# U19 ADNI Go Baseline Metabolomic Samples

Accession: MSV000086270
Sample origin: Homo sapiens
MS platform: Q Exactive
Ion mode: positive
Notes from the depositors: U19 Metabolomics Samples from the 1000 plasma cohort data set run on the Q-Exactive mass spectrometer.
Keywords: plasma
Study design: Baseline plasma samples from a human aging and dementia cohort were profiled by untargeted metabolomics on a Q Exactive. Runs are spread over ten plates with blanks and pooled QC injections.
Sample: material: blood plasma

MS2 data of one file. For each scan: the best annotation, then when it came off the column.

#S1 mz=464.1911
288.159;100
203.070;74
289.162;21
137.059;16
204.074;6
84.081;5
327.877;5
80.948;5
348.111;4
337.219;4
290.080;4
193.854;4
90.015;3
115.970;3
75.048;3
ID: C23H30NO9+; most likely C23H29NO9 as [M+H]+. No structure assigned. Confidence 0.95. Retention time: 3.3 min.
Candidates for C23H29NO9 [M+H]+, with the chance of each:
  COc1cc(C=CC=CC(=O)N2CCCCC2)ccc1OC1OC(C(=O)O)C(O)C(O)C1O (in silico): 20%
  something else: 80%
Assigned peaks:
  84.081 C5H10N+
  137.059 C8H9O2+
  203.070 C12H11O3+
  288.159 C17H22NO3+ (loss of C6H8O6)

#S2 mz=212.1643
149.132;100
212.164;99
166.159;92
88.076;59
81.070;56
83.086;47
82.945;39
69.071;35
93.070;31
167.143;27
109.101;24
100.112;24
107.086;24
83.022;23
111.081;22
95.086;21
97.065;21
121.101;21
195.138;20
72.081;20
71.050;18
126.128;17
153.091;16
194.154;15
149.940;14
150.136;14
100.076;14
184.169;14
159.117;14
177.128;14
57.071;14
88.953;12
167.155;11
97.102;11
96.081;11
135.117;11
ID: The ion is C12H22NO2+. Confidence 1.00. Retention time: 3.5 min.
Assigned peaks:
  57.071 C4H9+ (loss of C8H13NO2)
  69.071 C5H9+ (loss of C7H13NO2)
  71.050 C4H7O+ (loss of C8H15NO)
  72.081 C4H10N+ (loss of C8H12O2)
  81.070 C6H9+ (loss of C6H13NO2)
  83.086 C6H11+ (loss of C6H11NO2)
  88.076 C4H10NO+ (loss of C8H12O)
  93.070 C7H9+ (loss of C5H13NO2)
  95.086 C7H11+ (loss of C5H11NO2)
  96.081 C6H10N+ (loss of C6H12O2)
  97.065 C6H9O+ (loss of C6H13NO)
  97.102 C7H13+ (loss of C5H9NO2)
  100.076 C5H10NO+ (loss of C7H12O)
  100.112 C6H14N+ (loss of C6H8O2)
  107.086 C8H11+ (loss of C4H11NO2)
  109.101 C8H13+ (loss of C4H9NO2)
  111.081 C7H11O+ (loss of C5H11NO)
  121.101 C9H13+ (loss of C3H9NO2)
  126.128 C8H16N+ (loss of C4H6O2)
  135.117 C10H15+ (loss of C2H7NO2)
  149.132 C11H17+ (loss of CH5NO2)
  153.091 C9H13O2+ (loss of C3H9N)
  159.117 C12H15+ (loss of 2 H2O + NH3)
  166.159 C11H20N+ (loss of CH2O2)
  167.143 C11H19O+ (loss of CH3NO)
  177.128 C12H17O+ (loss of H2O + NH3)
  184.169 C11H22NO+ (loss of CO)
  194.154 C12H20NO+ (loss of H2O)
  195.138 C12H19O2+ (loss of NH3)
  212.164 C12H22NO2+ precursor

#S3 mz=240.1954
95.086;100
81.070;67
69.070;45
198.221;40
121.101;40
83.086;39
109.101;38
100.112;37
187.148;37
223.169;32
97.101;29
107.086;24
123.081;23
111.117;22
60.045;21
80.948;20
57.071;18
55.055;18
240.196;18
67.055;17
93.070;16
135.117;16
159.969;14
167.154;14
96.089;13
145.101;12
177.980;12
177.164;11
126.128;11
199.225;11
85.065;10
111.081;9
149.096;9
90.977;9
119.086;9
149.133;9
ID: The ion is C14H26NO2+. Confidence 0.99. Retention time: 4.2 min.
Assigned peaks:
  55.055 C4H7+ (loss of C10H19NO2)
  57.071 C4H9+ (loss of C10H17NO2)
  67.055 C5H7+ (loss of C9H19NO2)
  69.070 C5H9+ (loss of C9H17NO2)
  81.070 C6H9+ (loss of C8H17NO2)
  83.086 C6H11+ (loss of C8H15NO2)
  85.065 C5H9O+ (loss of C9H17NO)
  93.070 C7H9+ (loss of C7H17NO2)
  95.086 C7H11+ (loss of C7H15NO2)
  97.101 C7H13+ (loss of C7H13NO2)
  107.086 C8H11+ (loss of C6H15NO2)
  109.101 C8H13+ (loss of C6H13NO2)
  111.081 C7H11O+ (loss of C7H15NO)
  111.117 C8H15+ (loss of C6H11NO2)
  119.086 C9H11+ (loss of C5H15NO2)
  121.101 C9H13+ (loss of C5H13NO2)
  123.081 C8H11O+ (loss of C6H15NO)
  135.117 C10H15+ (loss of C4H11NO2)
  145.101 C11H13+ (loss of C3H13NO2)
  149.133 C11H17+ (loss of C3H9NO2)
  177.164 C13H21+ (loss of CH5NO2)
  187.148 C14H19+ (loss of 2 H2O + NH3)
  223.169 C14H23O2+ (loss of NH3)
  240.196 C14H26NO2+ precursor

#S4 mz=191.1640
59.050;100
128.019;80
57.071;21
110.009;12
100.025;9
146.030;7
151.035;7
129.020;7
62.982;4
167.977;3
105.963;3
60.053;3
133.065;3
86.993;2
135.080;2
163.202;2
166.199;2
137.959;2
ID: C10H23O3+; most likely C10H22O3 as [M+H]+. No structure assigned. Likely class: Organooxygen compounds. Confidence 0.92. Retention time: 3.6 min.
Candidates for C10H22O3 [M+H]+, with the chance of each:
  1-(1-butoxypropan-2-yloxy)propan-2-ol, CCCCOCC(C)OCC(C)O: 27%
  2-(2-butoxypropoxy)propan-1-ol, CCCCOC(C)COC(C)CO: 5%
  3-(3-butoxypropoxy)propan-1-ol, CCCCOCCCOCCCO (in silico): 3%
  1-(2-butoxypropoxy)propan-2-ol, CCCCOC(C)COCC(C)O: 3%
  something else: 62%
Assigned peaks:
  57.071 C4H9+ (loss of C6H14O3)
  59.050 C3H7O+ (loss of C7H16O2)

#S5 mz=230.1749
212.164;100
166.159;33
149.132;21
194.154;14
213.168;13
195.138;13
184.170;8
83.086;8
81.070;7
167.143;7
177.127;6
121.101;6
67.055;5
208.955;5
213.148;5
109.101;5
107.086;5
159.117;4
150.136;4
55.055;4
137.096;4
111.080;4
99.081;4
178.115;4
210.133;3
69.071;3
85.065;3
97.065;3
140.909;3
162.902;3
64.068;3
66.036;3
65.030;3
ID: C12H24NO3+; most likely C12H23NO3 as [M+H]+. No structure assigned. Confidence 0.95. Retention time: 3.5 min.
Candidates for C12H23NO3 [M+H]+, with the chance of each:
  12-amino-12-oxododecanoic acid, NC(=O)CCCCCCCCCCC(=O)O (in silico): 21%
  something else: 79%
Assigned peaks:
  55.055 C4H7+ (loss of C8H17NO3)
  67.055 C5H7+ (loss of C7H17NO3)
  81.070 C6H9+ (loss of C6H15NO3)
  83.086 C6H11+ (loss of C6H13NO3)
  107.086 C8H11+ (loss of C4H13NO3)
  109.101 C8H13+ (loss of C4H11NO3)
  121.101 C9H13+ (loss of C3H11NO3)
  137.096 C9H13O+ (loss of C3H11NO2)
  149.132 C11H17+ (loss of CH7NO3)
  159.117 C12H15+ (loss of H9NO3)
  166.159 C11H20N+ (loss of CH2O2 + H2O)
  167.143 C11H19O+ (loss of CH5NO2)
  177.127 C12H17O+ (loss of 2 H2O + NH3)
  184.170 C11H22NO+ (loss of CH2O2)
  194.154 C12H20NO+ (loss of 2 H2O)
  195.138 C12H19O2+ (loss of H2O + NH3)
  212.164 C12H22NO2+ (loss of H2O)
  213.148 C12H21O3+ (loss of NH3)

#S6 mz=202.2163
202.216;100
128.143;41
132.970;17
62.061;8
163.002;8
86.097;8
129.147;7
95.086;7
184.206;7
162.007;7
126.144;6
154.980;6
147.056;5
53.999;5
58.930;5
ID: The ion is C12H28NO+. Confidence 0.94. Retention time: 3.8 min.
Assigned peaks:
  62.061 C2H8NO+ (loss of C10H20)
  86.097 C5H12N+ (loss of C7H16O)
  95.086 C7H11+ (loss of C5H17NO)
  128.143 C8H18N+ (loss of C4H10O)
  184.206 C12H26N+ (loss of H2O)
  202.216 C12H28NO+ precursor

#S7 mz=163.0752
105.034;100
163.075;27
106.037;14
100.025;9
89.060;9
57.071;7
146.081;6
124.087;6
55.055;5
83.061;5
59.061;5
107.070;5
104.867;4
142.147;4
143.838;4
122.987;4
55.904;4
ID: The ion is C10H11O2+. Confidence 0.99. Retention time: 3.8 min.
Candidates, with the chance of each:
  Benzoylacetone, CC(=O)CC(=O)c1ccccc1 as [M+H]+: 41%
  Allyl benzoate, C=CCOC(=O)c1ccccc1 as [M+H]+: 6%
  3-hydroxypropyl benzoate, O=C(OCCCO)c1ccccc1 as [M+H-H2O]+: 3%
  something else: 50%
Assigned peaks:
  55.055 C4H7+ (loss of C6H4O2)
  105.034 C7H5O+ (loss of C3H6O)
  163.075 C10H11O2+ precursor

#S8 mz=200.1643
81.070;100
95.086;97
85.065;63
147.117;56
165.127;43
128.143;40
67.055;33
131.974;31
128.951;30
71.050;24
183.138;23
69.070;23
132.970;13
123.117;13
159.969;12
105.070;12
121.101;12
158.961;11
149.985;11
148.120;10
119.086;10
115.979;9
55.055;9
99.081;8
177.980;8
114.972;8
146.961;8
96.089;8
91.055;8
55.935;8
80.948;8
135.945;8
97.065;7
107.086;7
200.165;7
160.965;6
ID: The ion is C11H22NO2+. Confidence 0.96. Retention time: 3.4 min.
Assigned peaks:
  55.055 C4H7+ (loss of C7H15NO2)
  67.055 C5H7+ (loss of C6H15NO2)
  69.070 C5H9+ (loss of C6H13NO2)
  71.050 C4H7O+ (loss of C7H15NO)
  81.070 C6H9+ (loss of C5H13NO2)
  85.065 C5H9O+ (loss of C6H13NO)
  91.055 C7H7+ (loss of C4H15NO2)
  95.086 C7H11+ (loss of C4H11NO2)
  97.065 C6H9O+ (loss of C5H13NO)
  99.081 C6H11O+ (loss of C5H11NO)
  105.070 C8H9+ (loss of C3H13NO2)
  107.086 C8H11+ (loss of C3H11NO2)
  119.086 C9H11+ (loss of C2H11NO2)
  121.101 C9H13+ (loss of C2H9NO2)
  123.117 C9H15+ (loss of C2H7NO2)
  147.117 C11H15+ (loss of 2 H2O + NH3)
  165.127 C11H17O+ (loss of H2O + NH3)
  183.138 C11H19O2+ (loss of NH3)
  200.165 C11H22NO2+ precursor

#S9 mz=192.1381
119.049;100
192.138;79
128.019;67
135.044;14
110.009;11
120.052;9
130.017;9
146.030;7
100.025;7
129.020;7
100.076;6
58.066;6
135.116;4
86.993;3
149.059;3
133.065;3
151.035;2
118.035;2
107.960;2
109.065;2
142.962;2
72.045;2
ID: The ion is C12H18NO+. Confidence 1.00. Retention time: 3.9 min.
Assigned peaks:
  58.066 C3H8N+ (loss of C9H10O)
  100.076 C5H10NO+ (loss of C7H8)
  119.049 C8H7O+ (loss of C4H11N)
  192.138 C12H18NO+ precursor

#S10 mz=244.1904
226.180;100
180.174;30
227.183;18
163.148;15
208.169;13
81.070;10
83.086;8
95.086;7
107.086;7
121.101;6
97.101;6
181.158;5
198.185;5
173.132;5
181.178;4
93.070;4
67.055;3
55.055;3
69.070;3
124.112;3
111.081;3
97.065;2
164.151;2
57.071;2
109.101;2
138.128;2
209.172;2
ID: C13H26NO3+; most likely C13H25NO3 as [M+H]+. No structure assigned. Confidence 0.98. Retention time: 3.8 min.
Candidates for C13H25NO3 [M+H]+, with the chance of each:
  13-amino-13-oxotridecanoic acid, NC(=O)CCCCCCCCCCCC(=O)O (in silico): 21%
  something else: 79%
Assigned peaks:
  81.070 C6H9+ (loss of C7H17NO3)
  83.086 C6H11+ (loss of C7H15NO3)
  95.086 C7H11+ (loss of C6H15NO3)
  97.101 C7H13+ (loss of C6H13NO3)
  107.086 C8H11+ (loss of C5H15NO3)
  121.101 C9H13+ (loss of C4H13NO3)
  163.148 C12H19+ (loss of CH7NO3)
  173.132 C13H17+ (loss of H9NO3)
  180.174 C12H22N+ (loss of CH2O2 + H2O)
  181.158 C12H21O+ (loss of CH5NO2)
  198.185 C12H24NO+ (loss of CH2O2)
  208.169 C13H22NO+ (loss of 2 H2O)
  226.180 C13H24NO2+ (loss of H2O)

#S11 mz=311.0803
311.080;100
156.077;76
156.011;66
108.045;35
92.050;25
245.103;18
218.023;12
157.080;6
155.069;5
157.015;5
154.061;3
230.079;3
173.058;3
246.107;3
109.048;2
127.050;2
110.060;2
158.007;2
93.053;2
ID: [M+H]+, C12H14N4O4S, COc1cc(NS(=O)(=O)c2ccc(N)cc2)nc(OC)n1, Sulfadimethoxine [level 2] Could also be Sulfadoxine (COc1ncnc(NS(=O)(=O)c2ccc(N)cc2)c1OC). Retention time: 3.4 min.
Assigned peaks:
  92.050 C6H6N+
  108.045 C6H6NO+
  110.060 C6H8NO+
  127.050 C5H7N2O2+ (loss of C7H8N2O2S)
  154.061 C6H8N3O2+ (loss of C6H7NO2S)
  156.011 C6H6NO2S+ (loss of C6H9N3O2)
  156.077 C6H10N3O2+ (loss of C6H5NO2S)
  218.023 C6H8N3O4S+ (loss of C6H7N)
  245.103 C12H13N4O2+ (loss of H2O2S)
  311.080 C12H15N4O4S+ precursor

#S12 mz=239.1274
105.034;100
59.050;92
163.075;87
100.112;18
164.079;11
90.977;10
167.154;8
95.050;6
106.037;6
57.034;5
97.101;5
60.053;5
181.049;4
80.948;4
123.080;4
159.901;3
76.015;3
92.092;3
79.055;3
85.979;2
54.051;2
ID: C13H19O4+; most likely C13H18O4 as [M+H]+. No structure assigned. Confidence 0.99. Retention time: 3.9 min.
Candidates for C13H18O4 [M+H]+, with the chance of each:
  1-(1-hydroxypropan-2-yloxy)propan-2-yl benzoate, CC(CO)OCC(C)OC(=O)c1ccccc1: 5%
  3-(3-hydroxypropoxy)propyl benzoate, O=C(OCCCOCCCO)c1ccccc1: 4%
  1-(2-hydroxypropoxy)propan-2-yl benzoate, CC(O)COCC(C)OC(=O)c1ccccc1: 3%
  something else: 88%
Assigned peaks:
  57.034 C3H5O+ (loss of C10H14O3)
  59.050 C3H7O+ (loss of C10H12O3)
  95.050 C6H7O+ (loss of C7H12O3)
  97.101 C7H13+ (loss of C6H6O4)
  105.034 C7H5O+ (loss of C6H14O3)
  163.075 C10H11O2+ (loss of C3H8O2)
  181.049 C9H9O4+ (loss of C4H10)

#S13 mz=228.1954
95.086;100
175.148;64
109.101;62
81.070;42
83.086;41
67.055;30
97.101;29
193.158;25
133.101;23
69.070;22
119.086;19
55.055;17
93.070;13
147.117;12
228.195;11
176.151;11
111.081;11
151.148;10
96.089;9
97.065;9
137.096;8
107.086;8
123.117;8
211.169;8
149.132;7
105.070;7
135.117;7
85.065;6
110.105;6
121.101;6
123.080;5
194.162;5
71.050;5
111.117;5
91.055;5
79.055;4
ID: The ion is C13H26NO2+. Likely class: Fatty Acyls. Confidence 1.00. Retention time: 4.2 min.
Assigned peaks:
  55.055 C4H7+ (loss of C9H19NO2)
  67.055 C5H7+ (loss of C8H19NO2)
  69.070 C5H9+ (loss of C8H17NO2)
  71.050 C4H7O+ (loss of C9H19NO)
  79.055 C6H7+ (loss of C7H19NO2)
  81.070 C6H9+ (loss of C7H17NO2)
  83.086 C6H11+ (loss of C7H15NO2)
  85.065 C5H9O+ (loss of C8H17NO)
  91.055 C7H7+ (loss of C6H19NO2)
  93.070 C7H9+ (loss of C6H17NO2)
  95.086 C7H11+ (loss of C6H15NO2)
  97.065 C6H9O+ (loss of C7H17NO)
  97.101 C7H13+ (loss of C6H13NO2)
  105.070 C8H9+ (loss of C5H17NO2)
  107.086 C8H11+ (loss of C5H15NO2)
  109.101 C8H13+ (loss of C5H13NO2)
  111.081 C7H11O+ (loss of C6H15NO)
  111.117 C8H15+ (loss of C5H11NO2)
  119.086 C9H11+ (loss of C4H15NO2)
  121.101 C9H13+ (loss of C4H13NO2)
  123.080 C8H11O+ (loss of C5H15NO)
  123.117 C9H15+ (loss of C4H11NO2)
  133.101 C10H13+ (loss of C3H13NO2)
  135.117 C10H15+ (loss of C3H11NO2)
  147.117 C11H15+ (loss of C2H11NO2)
  149.132 C11H17+ (loss of C2H9NO2)
  151.148 C11H19+ (loss of C2H7NO2)
  175.148 C13H19+ (loss of 2 H2O + NH3)
  193.158 C13H21O+ (loss of H2O + NH3)
  211.169 C13H23O2+ (loss of NH3)
  228.195 C13H26NO2+ precursor
